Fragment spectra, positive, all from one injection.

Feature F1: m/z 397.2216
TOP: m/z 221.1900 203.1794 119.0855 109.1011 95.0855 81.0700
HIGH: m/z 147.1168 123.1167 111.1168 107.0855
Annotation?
Ion formula C21H33O7+; adduct and structure open. Estimated probability 1.00. Eluted at 3.7 min.
Fragment ions: 221.1900 C15H25O+ | 203.1794 C15H23+ | 147.1168 C11H15+ | 123.1167 C9H15+ | 119.0855 C9H11+ | 111.1168 C8H15+ | 109.1011 C8H13+ | 107.0855 C8H11+ | 95.0855 C7H11+ | 81.0700 C6H9+

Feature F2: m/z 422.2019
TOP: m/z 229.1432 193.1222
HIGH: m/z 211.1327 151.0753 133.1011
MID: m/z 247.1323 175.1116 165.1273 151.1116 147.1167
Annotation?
Ion C18H32NO10+, likely [M+NH4]+ of C18H28O10; structure open. Estimated probability 0.97. Eluted at 3.6 min.
Fragment ions: 247.1323 C15H19O3+ | 229.1432 C12H21O4+ | 211.1327 C12H19O3+ | 193.1222 C12H17O2+ | 175.1116 C12H15O+ | 165.1273 C11H17O+ | 151.1116 C10H15O+ | 151.0753 C9H11O2+ | 147.1167 C11H15+ | 133.1011 C10H13+

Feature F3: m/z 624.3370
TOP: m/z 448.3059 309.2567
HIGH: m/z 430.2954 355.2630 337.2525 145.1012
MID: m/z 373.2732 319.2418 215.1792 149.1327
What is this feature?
Ion C32H50NO11+, likely [M+H]+ of C32H49NO11; structure open. Likely class: Steroids and steroid derivatives. Estimated probability 0.94. Eluted at 4.3 min.
Fragment ions: 448.3059 C26H42NO5+ | 430.2954 C26H40NO4+ | 373.2732 C24H37O3+ | 355.2630 C24H35O2+ | 337.2525 C24H33O+ | 319.2418 C24H31+ | 309.2567 C23H33+ | 215.1792 C16H23+ | 149.1327 C11H17+ | 145.1012 C11H13+

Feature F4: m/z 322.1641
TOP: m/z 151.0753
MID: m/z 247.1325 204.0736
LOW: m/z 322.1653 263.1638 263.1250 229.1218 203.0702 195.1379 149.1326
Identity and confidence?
Ion formula C17H24NO5+; adduct and structure open. Likely class: Carboxylic acids and derivatives. Estimated probability 1.00. Eluted at 3.7 min.
Fragment ions: 322.1653 precursor | 263.1638 C16H23O3+ (loss of CHNO2) | 247.1325 C15H19O3+ (loss of C2H5NO2) | 229.1218 C15H17O2+ (loss of C2H7NO3) | 203.0702 C12H11O3+ | 195.1379 C12H19O2+ | 151.0753 C9H11O2+ | 149.1326 C11H17+

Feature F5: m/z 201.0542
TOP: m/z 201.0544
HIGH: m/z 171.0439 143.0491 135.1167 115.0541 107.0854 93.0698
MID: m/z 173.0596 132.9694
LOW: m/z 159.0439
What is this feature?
Ion formula C12H9O3+; adduct and structure open. Estimated probability 1.00. Eluted at 3.9 min.
Ranked candidates: 30% Piperic Acid, O=C(O)C=CC=Cc1ccc2c(c1)OCO2 as [M+H-H2O]+ | 6% 4-(1,3-benzodioxol-5-ylmethylidene)cyclobut-2-en-1-one, O=C1C=CC1=Cc1ccc2c(c1)OCO2 as [M+H]+ | 64% other
Fragment ions: 201.0544 precursor | 173.0596 C11H9O2+ (loss of CO) | 171.0439 C11H7O2+ (loss of CH2O) | 159.0439 C10H7O2+ (loss of C2H2O) | 143.0491 C10H7O+ (loss of C2H2O2) | 115.0541 C9H7+ (loss of C3H2O3)

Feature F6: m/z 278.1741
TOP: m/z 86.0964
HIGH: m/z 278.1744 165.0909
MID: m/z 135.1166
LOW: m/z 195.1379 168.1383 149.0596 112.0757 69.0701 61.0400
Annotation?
Best ion formula, uncertain: C16H24NO3+. Estimated probability 0.77. Eluted at 3.6 min.
Fragment ions: 278.1744 precursor | 195.1379 C12H19O2+ (loss of C4H5NO) | 168.1383 C10H18NO+ | 165.0909 C10H13O2+ | 149.0596 C9H9O2+ | 135.1166 C10H15+ | 112.0757 C6H10NO+ | 86.0964 C5H12N+ | 69.0701 C5H9+

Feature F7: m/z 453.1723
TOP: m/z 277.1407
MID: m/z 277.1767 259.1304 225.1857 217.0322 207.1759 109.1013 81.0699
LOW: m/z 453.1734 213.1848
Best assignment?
Ion C20H30NaO10+, likely [M+Na]+ of C20H30O10; structure open. Estimated probability 0.91. Eluted at 4.3 min.
Fragment ions: 453.1734 precursor | 277.1767 C15H26NaO3+ | 277.1407 C14H22NaO4+ | 259.1304 C14H20NaO3+ | 225.1857 C14H25O2+ | 217.0322 C6H10NaO7+ | 213.1848 C13H25O2+ | 109.1013 C8H13+ | 81.0699 C6H9+

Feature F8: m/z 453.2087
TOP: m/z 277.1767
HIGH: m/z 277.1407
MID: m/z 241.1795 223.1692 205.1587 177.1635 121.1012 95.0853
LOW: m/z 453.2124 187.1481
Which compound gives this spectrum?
Ion C21H34NaO9+, likely [M+Na]+ of C21H34O9; structure open. Estimated probability 0.98. Eluted at 4.0 min.
Fragment ions: 453.2124 precursor | 277.1767 C15H26NaO3+ | 277.1407 C14H22NaO4+ | 241.1795 C14H25O3+ | 223.1692 C14H23O2+ | 205.1587 C14H21O+ | 187.1481 C14H19+ | 177.1635 C13H21+ | 121.1012 C9H13+ | 95.0853 C7H11+

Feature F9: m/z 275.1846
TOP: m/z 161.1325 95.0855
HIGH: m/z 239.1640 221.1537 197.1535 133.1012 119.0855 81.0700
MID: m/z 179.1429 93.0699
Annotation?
Ion C14H27O5+, likely [M+H]+ of C14H26O5; structure open. Estimated probability 0.99. Eluted at 3.5 min.
Fragment ions: 239.1640 C14H23O3+ (loss of 2 H2O) | 221.1537 C14H21O2+ (loss of 3 H2O) | 197.1535 C12H21O2+ (loss of C2H6O3) | 179.1429 C12H19O+ (loss of C2H8O4) | 161.1325 C12H17+ | 133.1012 C10H13+ | 119.0855 C9H11+ | 95.0855 C7H11+ | 93.0699 C7H9+ | 81.0700 C6H9+

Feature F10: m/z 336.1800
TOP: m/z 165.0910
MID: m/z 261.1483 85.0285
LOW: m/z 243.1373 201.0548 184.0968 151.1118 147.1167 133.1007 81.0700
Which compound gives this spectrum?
Ion formula C18H26NO5+; adduct and structure open. Likely class: Carboxylic acids and derivatives. Estimated probability 1.00. Eluted at 3.9 min.
Fragment ions: 261.1483 C16H21O3+ (loss of C2H5NO2) | 184.0968 C9H14NO3+ | 165.0910 C10H13O2+ | 147.1167 C11H15+ | 85.0285 C4H5O2+

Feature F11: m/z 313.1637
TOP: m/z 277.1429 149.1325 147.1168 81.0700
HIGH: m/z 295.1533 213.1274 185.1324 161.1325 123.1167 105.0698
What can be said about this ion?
Best ion formula, uncertain: C16H25O6+. Estimated probability 0.79. Eluted at 3.4 min.
Fragment ions: 295.1533 C16H23O5+ (loss of H2O) | 277.1429 C16H21O4+ (loss of 2 H2O) | 213.1274 C15H17O+ | 185.1324 C14H17+ | 161.1325 C12H17+ | 149.1325 C11H17+ | 147.1168 C11H15+ | 123.1167 C9H15+ | 105.0698 C8H9+ | 81.0700 C6H9+

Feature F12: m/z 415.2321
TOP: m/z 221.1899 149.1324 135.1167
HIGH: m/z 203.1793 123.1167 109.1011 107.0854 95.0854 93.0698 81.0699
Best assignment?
Ion formula C21H35O8+; adduct and structure open. Estimated probability 0.99. Eluted at 3.7 min.
Fragment ions: 221.1899 C15H25O+ | 203.1793 C15H23+ | 149.1324 C11H17+ | 135.1167 C10H15+ | 123.1167 C9H15+ | 109.1011 C8H13+ | 107.0854 C8H11+ | 95.0854 C7H11+ | 93.0698 C7H9+ | 81.0699 C6H9+

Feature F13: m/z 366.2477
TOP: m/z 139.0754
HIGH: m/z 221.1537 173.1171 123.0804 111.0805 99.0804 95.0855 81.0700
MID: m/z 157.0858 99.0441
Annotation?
Ion C17H36NO7+, likely [M+NH4]+ of C17H32O7; structure open. Estimated probability 0.94. Eluted at 3.4 min.
Fragment ions: 221.1537 C14H21O2+ | 173.1171 C9H17O3+ | 157.0858 C8H13O3+ | 139.0754 C8H11O2+ | 123.0804 C8H11O+ | 111.0805 C7H11O+ | 99.0804 C6H11O+ | 99.0441 C5H7O2+ | 95.0855 C7H11+ | 81.0700 C6H9+

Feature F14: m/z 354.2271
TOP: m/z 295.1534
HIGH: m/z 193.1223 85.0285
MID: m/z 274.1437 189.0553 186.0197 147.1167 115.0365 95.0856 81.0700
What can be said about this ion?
Ion formula C19H32NO5+; adduct and structure open. Estimated probability 1.00. Eluted at 4.3 min.
Fragment ions: 295.1534 C16H23O5+ (loss of C3H9N) | 274.1437 C16H20NO3+ (loss of C3H12O2) | 193.1223 C12H17O2+ | 189.0553 C11H9O3+ | 147.1167 C11H15+ | 95.0856 C7H11+ | 85.0285 C4H5O2+ | 81.0700 C6H9+

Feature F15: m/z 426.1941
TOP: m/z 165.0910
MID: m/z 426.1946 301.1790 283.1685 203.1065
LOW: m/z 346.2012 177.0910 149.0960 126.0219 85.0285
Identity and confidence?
Ion formula C21H32NO6S+; adduct and structure open. Estimated probability 0.90. Eluted at 4.0 min.
Fragment ions: 426.1946 precursor | 346.2012 C20H28NO4+ (loss of CH4O2S) | 301.1790 C19H25O3+ | 283.1685 C19H23O2+ | 203.1065 C13H15O2+ | 177.0910 C11H13O2+ | 165.0910 C10H13O2+ | 149.0960 C10H13O+ | 126.0219 C2H8NO3S+ | 85.0285 C4H5O2+

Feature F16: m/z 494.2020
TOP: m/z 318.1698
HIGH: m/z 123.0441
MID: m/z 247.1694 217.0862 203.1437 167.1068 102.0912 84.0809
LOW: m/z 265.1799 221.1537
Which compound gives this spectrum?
Ion formula C24H32NO10+; adduct and structure open. Estimated probability 0.96. Eluted at 3.4 min.
Fragment ions: 318.1698 C18H24NO4+ | 265.1799 C16H25O3+ | 247.1694 C16H23O2+ | 221.1537 C14H21O2+ | 217.0862 C13H13O3+ | 203.1437 C14H19O+ | 167.1068 C10H15O2+ | 123.0441 C7H7O2+ | 102.0912 C5H12NO+ | 84.0809 C5H10N+

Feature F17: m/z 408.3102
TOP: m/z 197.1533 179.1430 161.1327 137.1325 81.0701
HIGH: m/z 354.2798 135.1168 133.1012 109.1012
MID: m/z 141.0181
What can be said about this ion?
Ion formula C24H42NO4+; adduct and structure open. Likely class: Steroids and steroid derivatives. Estimated probability 0.99. Eluted at 4.2 min.
Fragment ions: 354.2798 C24H36NO+ (loss of 3 H2O) | 197.1533 C12H21O2+ | 179.1430 C12H19O+ | 161.1327 C12H17+ | 141.0181 C6H5O4+ | 137.1325 C10H17+ | 135.1168 C10H15+ | 133.1012 C10H13+ | 109.1012 C8H13+ | 81.0701 C6H9+

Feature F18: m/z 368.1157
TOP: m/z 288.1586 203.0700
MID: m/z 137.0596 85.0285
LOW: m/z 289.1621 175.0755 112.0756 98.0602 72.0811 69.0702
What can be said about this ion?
Ion C17H22NO6S+, likely [M+H]+ of C17H21NO6S; structure open. Estimated probability 0.97. Eluted at 3.9 min.
Ranked candidates for C17H21NO6S [M+H]+: 21% COc1cc(C=CC=CC(=O)N2CCCCC2)ccc1OS(=O)(=O)O (in silico) | 79% other
Fragment ions: 288.1586 C17H22NO3+ (loss of SO3) | 203.0700 C12H11O3+ | 175.0755 C11H11O2+ | 137.0596 C8H9O2+ | 112.0756 C6H10NO+ | 98.0602 C5H8NO+ | 85.0285 C4H5O2+ | 72.0811 C4H10N+ | 69.0702 C5H9+

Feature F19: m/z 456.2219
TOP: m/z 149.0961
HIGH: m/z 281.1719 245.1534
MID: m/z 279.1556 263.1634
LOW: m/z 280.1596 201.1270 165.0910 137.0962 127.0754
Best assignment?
Ion C22H34NO9+, likely [M+NH4]+ of C22H30O9; structure open. Likely class: Organooxygen compounds. Estimated probability 0.97. Eluted at 3.9 min.
Fragment ions: 263.1634 C16H23O3+ | 245.1534 C16H21O2+ | 201.1270 C14H17O+ | 165.0910 C10H13O2+ | 149.0961 C10H13O+ | 137.0962 C9H13O+ | 127.0754 C7H11O2+

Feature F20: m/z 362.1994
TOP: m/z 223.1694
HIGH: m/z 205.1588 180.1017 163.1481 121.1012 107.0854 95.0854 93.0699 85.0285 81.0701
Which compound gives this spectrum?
Ion C17H32NO5S+, likely [M+H]+ of C17H31NO5S; structure open. Estimated probability 0.90. Eluted at 3.5 min.
Fragment ions: 223.1694 C14H23O2+ | 205.1588 C14H21O+ | 180.1017 C10H14NO2+ | 163.1481 C12H19+ | 121.1012 C9H13+ | 107.0854 C8H11+ | 95.0854 C7H11+ | 93.0699 C7H9+ | 85.0285 C4H5O2+ | 81.0701 C6H9+

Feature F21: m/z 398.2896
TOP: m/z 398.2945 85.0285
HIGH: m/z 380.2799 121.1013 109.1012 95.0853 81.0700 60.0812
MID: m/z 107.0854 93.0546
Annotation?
Lipid: CAR 15:2;O (C22H39NO5, [M+H]+). Eluted at 4.1 min.
Fragment ions: 398.2945 precursor | 380.2799 C22H38NO4+ (loss of H2O) | 121.1013 C9H13+ | 109.1012 C8H13+ | 107.0854 C8H11+ | 95.0853 C7H11+ | 93.0546 C3H9O3+ | 85.0285 C4H5O2+ | 81.0700 C6H9+ | 60.0812 C3H10N+

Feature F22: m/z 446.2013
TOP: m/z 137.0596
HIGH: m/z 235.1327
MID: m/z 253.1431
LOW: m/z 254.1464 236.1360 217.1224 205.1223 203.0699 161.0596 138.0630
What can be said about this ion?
Ion C20H32NO10+, likely [M+NH4]+ of C20H28O10; structure open. Estimated probability 0.99. Eluted at 3.6 min.
Fragment ions: 253.1431 C14H21O4+ | 235.1327 C14H19O3+ | 217.1224 C14H17O2+ | 161.0596 C10H9O2+ | 137.0596 C8H9O2+

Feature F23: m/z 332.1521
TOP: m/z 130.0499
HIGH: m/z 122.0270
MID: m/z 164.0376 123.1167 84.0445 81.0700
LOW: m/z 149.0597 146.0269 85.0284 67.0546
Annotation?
Ion C15H26NO5S+, likely [M+H]+ of C15H25NO5S; structure open. Estimated probability 0.95. Eluted at 4.0 min.
Fragment ions: 164.0376 C5H10NO3S+ | 149.0597 C9H9O2+ | 146.0269 C5H8NO2S+ | 130.0499 C5H8NO3+ | 123.1167 C9H15+ | 122.0270 C3H8NO2S+ | 85.0284 C4H5O2+ | 84.0445 C4H6NO+ | 81.0700 C6H9+ | 67.0546 C5H7+

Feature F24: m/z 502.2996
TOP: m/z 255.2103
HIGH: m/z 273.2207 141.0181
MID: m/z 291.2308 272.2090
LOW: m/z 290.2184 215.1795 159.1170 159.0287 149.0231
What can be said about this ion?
Ion C25H44NO9+, likely [M+NH4]+ of C25H40O9; structure open. Estimated probability 0.97. Eluted at 4.1 min.
Fragment ions: 291.2308 C19H31O2+ | 273.2207 C19H29O+ | 255.2103 C19H27+ | 215.1795 C16H23+ | 159.1170 C12H15+ | 159.0287 C6H7O5+ | 149.0231 C8H5O3+ | 141.0181 C6H5O4+

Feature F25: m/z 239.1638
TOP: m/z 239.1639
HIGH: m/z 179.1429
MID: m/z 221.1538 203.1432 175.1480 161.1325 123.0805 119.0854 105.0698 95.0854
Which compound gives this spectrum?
Ion formula C14H23O3+; adduct and structure open. Estimated probability 1.00. Eluted at 3.8 min.
Fragment ions: 239.1639 precursor | 221.1538 C14H21O2+ (loss of H2O) | 203.1432 C14H19O+ (loss of 2 H2O) | 179.1429 C12H19O+ (loss of C2H4O2) | 175.1480 C13H19+ (loss of CH2O2 + H2O) | 161.1325 C12H17+ (loss of C2H6O3) | 123.0805 C8H11O+ | 119.0854 C9H11+ | 105.0698 C8H9+ | 95.0854 C7H11+

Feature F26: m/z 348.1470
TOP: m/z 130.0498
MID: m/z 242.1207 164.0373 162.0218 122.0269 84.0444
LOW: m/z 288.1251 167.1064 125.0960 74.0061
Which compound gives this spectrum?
Best ion formula, uncertain: C15H26NO6S+. This ion alone may not settle the call. Estimated probability 0.70. Eluted at 3.8 min.
Fragment ions: 242.1207 C12H20NO2S+ | 167.1064 C10H15O2+ | 164.0373 C5H10NO3S+ | 162.0218 C5H8NO3S+ | 130.0498 C5H8NO3+ | 125.0960 C8H13O+ | 122.0269 C3H8NO2S+ | 84.0444 C4H6NO+ | 74.0061 C2H4NS+

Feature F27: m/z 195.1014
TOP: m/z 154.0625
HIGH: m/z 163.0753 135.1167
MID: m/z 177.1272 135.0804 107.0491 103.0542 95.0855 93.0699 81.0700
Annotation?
Ion C11H15O3+, likely [M+H]+ of C11H14O3; structure open. Estimated probability 0.75. Eluted at 3.4 min.
Ranked candidates for C11H14O3 [M+H]+: 35% Methoxyeugenol, C=CCc1cc(OC)c(O)c(OC)c1 | 4% C=CCc1cc(O)c(OC)c(OC)c1 | 61% other
Fragment ions: 163.0753 C10H11O2+ (loss of CH4O) | 154.0625 C8H10O3+• | 135.0804 C9H11O+ (loss of C2H4O2) | 107.0491 C7H7O+ (loss of C4H8O2) | 103.0542 C8H7+ (loss of C3H8O3) | 95.0855 C7H11+ | 93.0699 C7H9+ | 81.0700 C6H9+

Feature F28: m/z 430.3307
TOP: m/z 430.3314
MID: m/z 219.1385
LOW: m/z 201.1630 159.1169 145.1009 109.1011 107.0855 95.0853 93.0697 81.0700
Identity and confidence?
Ion formula C27H44NO3+; adduct and structure open. Estimated probability 1.00. Eluted at 3.9 min.
Fragment ions: 430.3314 precursor | 219.1385 C14H19O2+ | 201.1630 C15H21+ | 159.1169 C12H15+ | 145.1009 C11H13+ | 109.1011 C8H13+ | 107.0855 C8H11+ | 95.0853 C7H11+ | 93.0697 C7H9+ | 81.0700 C6H9+

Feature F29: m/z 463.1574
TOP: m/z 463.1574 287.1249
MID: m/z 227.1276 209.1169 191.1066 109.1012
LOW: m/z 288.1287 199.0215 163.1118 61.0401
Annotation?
Ion C21H28NaO10+, likely [M+Na]+ of C21H28O10; structure open. Estimated probability 0.96. Eluted at 3.5 min.
Fragment ions: 463.1574 precursor | 287.1249 C15H20NaO4+ | 227.1276 C12H19O4+ | 209.1169 C12H17O3+ | 199.0215 C6H8NaO6+ | 191.1066 C12H15O2+ | 163.1118 C11H15O+ | 109.1012 C8H13+

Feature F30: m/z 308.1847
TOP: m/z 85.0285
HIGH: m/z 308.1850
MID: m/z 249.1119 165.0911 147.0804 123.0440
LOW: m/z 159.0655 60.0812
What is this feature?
Ion formula C17H26NO4+; adduct and structure open. Estimated probability 1.00. Eluted at 3.5 min.
Fragment ions: 308.1850 precursor | 249.1119 C14H17O4+ (loss of C3H9N) | 165.0911 C10H13O2+ | 147.0804 C10H11O+ | 123.0440 C7H7O2+ | 85.0285 C4H5O2+

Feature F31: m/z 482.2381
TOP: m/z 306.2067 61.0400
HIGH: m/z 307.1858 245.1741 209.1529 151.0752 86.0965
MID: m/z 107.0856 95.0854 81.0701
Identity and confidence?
Ion formula C24H36NO9+; adduct and structure open. This ion alone may not settle the call. Estimated probability 0.96. Eluted at 4.3 min.
Fragment ions: 306.2067 C18H28NO3+ | 245.1741 C13H25O4+ | 209.1529 C13H21O2+ | 151.0752 C9H11O2+ | 107.0856 C8H11+ | 95.0854 C7H11+ | 86.0965 C5H12N+ | 81.0701 C6H9+

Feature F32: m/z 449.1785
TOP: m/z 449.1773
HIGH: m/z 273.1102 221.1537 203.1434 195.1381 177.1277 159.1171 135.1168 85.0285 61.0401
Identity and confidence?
Ion C21H30NaO9+, likely [M+Na]+ of C21H30O9; structure open. This ion alone may not settle the call. Estimated probability 0.91. Eluted at 3.4 min.
Fragment ions: 449.1773 precursor | 273.1102 C14H18NaO4+ | 221.1537 C14H21O2+ | 203.1434 C14H19O+ | 195.1381 C12H19O2+ | 177.1277 C12H17O+ | 159.1171 C12H15+ | 135.1168 C10H15+ | 85.0285 C4H5O2+

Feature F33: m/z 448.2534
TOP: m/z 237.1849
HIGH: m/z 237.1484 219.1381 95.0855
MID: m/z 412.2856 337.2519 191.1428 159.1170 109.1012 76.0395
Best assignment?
Ion formula C21H38NO9+; adduct and structure open. Estimated probability 0.93. Eluted at 4.0 min.
Fragment ions: 237.1849 C15H25O2+ | 237.1484 C14H21O3+ | 219.1381 C14H19O2+ | 191.1428 C13H19O+ | 159.1170 C12H15+ | 109.1012 C8H13+ | 95.0855 C7H11+

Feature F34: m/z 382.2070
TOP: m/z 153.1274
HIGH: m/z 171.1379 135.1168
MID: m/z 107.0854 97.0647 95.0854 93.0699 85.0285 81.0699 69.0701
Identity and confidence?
Ion C16H32NO9+, likely [M+NH4]+ of C16H28O9; structure open. Estimated probability 0.98. Eluted at 4.0 min.
Fragment ions: 171.1379 C10H19O2+ | 153.1274 C10H17O+ | 135.1168 C10H15+ | 107.0854 C8H11+ | 97.0647 C6H9O+ | 95.0854 C7H11+ | 93.0699 C7H9+ | 85.0285 C4H5O2+ | 81.0699 C6H9+ | 69.0701 C5H9+

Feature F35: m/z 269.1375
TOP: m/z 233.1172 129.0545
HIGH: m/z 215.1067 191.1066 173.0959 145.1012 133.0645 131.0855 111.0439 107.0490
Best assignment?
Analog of Verrucarol (CC1=CC2OC3CC(O)C(C)(C2(CO)CC1)C31CO1); mass difference +1.9793, +O -CH2. Likely C14H20O5, observed as [M+H]+. The scaffold is a hypothesis. Eluted at 3.8 min.
Fragment ions: 233.1172 C14H17O3+ (loss of 2 H2O) | 215.1067 C14H15O2+ (loss of 3 H2O) | 191.1066 C12H15O2+ (loss of C2H6O3) | 173.0959 C12H13O+ (loss of C2H8O4) | 145.1012 C11H13+ | 133.0645 C9H9O+ | 131.0855 C10H11+ | 129.0545 C6H9O3+ | 111.0439 C6H7O2+ | 107.0490 C7H7O+

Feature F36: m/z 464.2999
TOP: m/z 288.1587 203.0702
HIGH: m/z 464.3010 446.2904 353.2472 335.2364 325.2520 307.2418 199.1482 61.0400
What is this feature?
Ion formula C26H42NO6+; adduct and structure open. Likely class: Steroids and steroid derivatives. Estimated probability 1.00. Eluted at 3.9 min.
Fragment ions: 464.3010 precursor | 446.2904 C26H40NO5+ (loss of H2O) | 353.2472 C24H33O2+ | 335.2364 C24H31O+ | 325.2520 C23H33O+ | 307.2418 C23H31+ | 288.1587 C17H22NO3+ | 203.0702 C12H11O3+ | 199.1482 C15H19+

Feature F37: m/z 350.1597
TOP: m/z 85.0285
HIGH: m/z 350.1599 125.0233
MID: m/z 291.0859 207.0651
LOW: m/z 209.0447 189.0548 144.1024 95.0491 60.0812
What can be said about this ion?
Ion formula C18H24NO6+; adduct and structure open. Estimated probability 0.99. Eluted at 3.5 min.
Fragment ions: 350.1599 precursor | 291.0859 C15H15O6+ (loss of C3H9N) | 207.0651 C11H11O4+ | 189.0548 C11H9O3+ | 144.1024 C7H14NO2+ | 125.0233 C6H5O3+ | 85.0285 C4H5O2+ | 60.0812 C3H10N+

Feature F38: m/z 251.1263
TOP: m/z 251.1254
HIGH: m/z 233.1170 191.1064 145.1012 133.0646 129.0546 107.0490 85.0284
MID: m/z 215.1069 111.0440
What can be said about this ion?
Not annotated. Eluted at 3.8 min.

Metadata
Sample origin: Homo sapiens
Acquired on: Q Exactive
Preparation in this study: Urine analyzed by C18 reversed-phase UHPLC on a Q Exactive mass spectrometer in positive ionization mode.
Method: C18 RP-UHPLC positive mode, Q Exactive
Material: urine
Clinical group: healthy
Study: SEED Grants - - Urine
Accession: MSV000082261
